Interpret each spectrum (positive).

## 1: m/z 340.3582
88.0747 , 12 "C4H10NO+"; 203.0531 , 3; 244.9029 , 1
256.9032 , 1; 338.3423 , 3; 340.3574 , 100 "C22H46NO+ (precursor)"
Assignment: Ion formula C22H46NO+; adduct and structure open. RT 570 s.
Chance of each structure for C22H45NO [M+H]+: Docosanamide, CCCCCCCCCCCCCCCCCCCCCC(N)=O (0.19); 4-octadecylmorpholine, CCCCCCCCCCCCCCCCCCN1CCOCC1 (0.05); 4-(16-methylheptadecyl)morpholine, CC(C)CCCCCCCCCCCCCCCN1CCOCC1 (0.03); not listed (0.73)

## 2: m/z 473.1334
108.0442 , 52 "C6H6NO+"; 156.0101 , 20 "C6H6NO2S+"; 156.0772 , 100 "C6H10N3O2+"
157.0796 , 17; 218.0225 , 21; 254.1030 , 56
311.0811 , 35; 318.0653 , 30 "C15H14N2O4S+•"; 353.0924 , 62 "C16H19NO6S+•"
473.1336 , 96 "C18H25N4O9S+ (precursor)"
Assignment: Likely formula C18H24N4O9S ([M+H]+, ion C18H25N4O9S+). Class: Benzene and substituted derivatives. RT 191 s.
Chance of each structure for C18H24N4O9S [M+H]+: COc1cc(NS(=O)(=O)c2ccc(NC3OC(CO)C(O)C(O)C3O)cc2)nc(OC)n1 (in silico) (0.18); not listed (0.82)

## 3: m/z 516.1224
135.0439 , 5; 145.0281 , 6 "C9H5O2+"; 163.0389 , 100
164.0424 , 13; 231.0166 , 7; 249.0282 , 6
273.0281 , 13; 341.0554 , 5; 411.0607 , 17
429.0701 , 17 "C12H18FN4O10S+ (C4H6FN lost)"
Assignment: Best formula C16H23F2N5O10S as [M+H]+; not identified further. RT 126 s.

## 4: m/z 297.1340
103.0577 , 4; 105.0702 , 12 "C8H9+"; 107.0840 , 6
123.0800 , 6 "C8H11O+"; 133.0649 , 100 "C9H9O+"; 134.0670 , 13
157.0116 , 4
Assignment: Likely formula C15H20O6 ([M+H]+, ion C15H21O6+). RT 332 s.

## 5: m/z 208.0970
77.0378 , 10 "C6H5+"; 95.0487 , 21 "C6H7O+"; 95.0842 , 16
105.0332 , 100 "C7H5O+"; 105.0688 , 5 "C8H9+"; 106.0378 , 7
121.1027 , 5; 131.0823 , 5; 149.0968 , 15
191.1418 , 5
Assignment: Ion formula C11H14NO3+; adduct and structure open. RT 168 s.

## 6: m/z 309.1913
69.0687 , 66 "C5H9+"; 85.0277 , 48 "C4H5O2+"; 97.0279 , 14 "C5H5O2+"
111.1158 , 100 "C8H15+"; 127.0387 , 23 "C6H7O3+"; 129.1276 , 67 "C8H17O+"
131.0016 , 13; 131.0498 , 15; 145.0497 , 15 "C6H9O4+"
149.0133 , 16
Assignment: Likely formula C14H28O7 ([M+H]+, ion C14H29O7+). Class: Fatty Acyls. RT 194 s.

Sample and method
Species: Malus domestica
MS platform: maXis
Preparation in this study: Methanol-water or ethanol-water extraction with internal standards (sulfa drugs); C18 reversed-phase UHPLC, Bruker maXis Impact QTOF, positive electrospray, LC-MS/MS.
Strain: Granny
Extract: ethanol-water (9:1)
Material: apple cider
Method: maXis Impact HD, C18, positive
MassIVE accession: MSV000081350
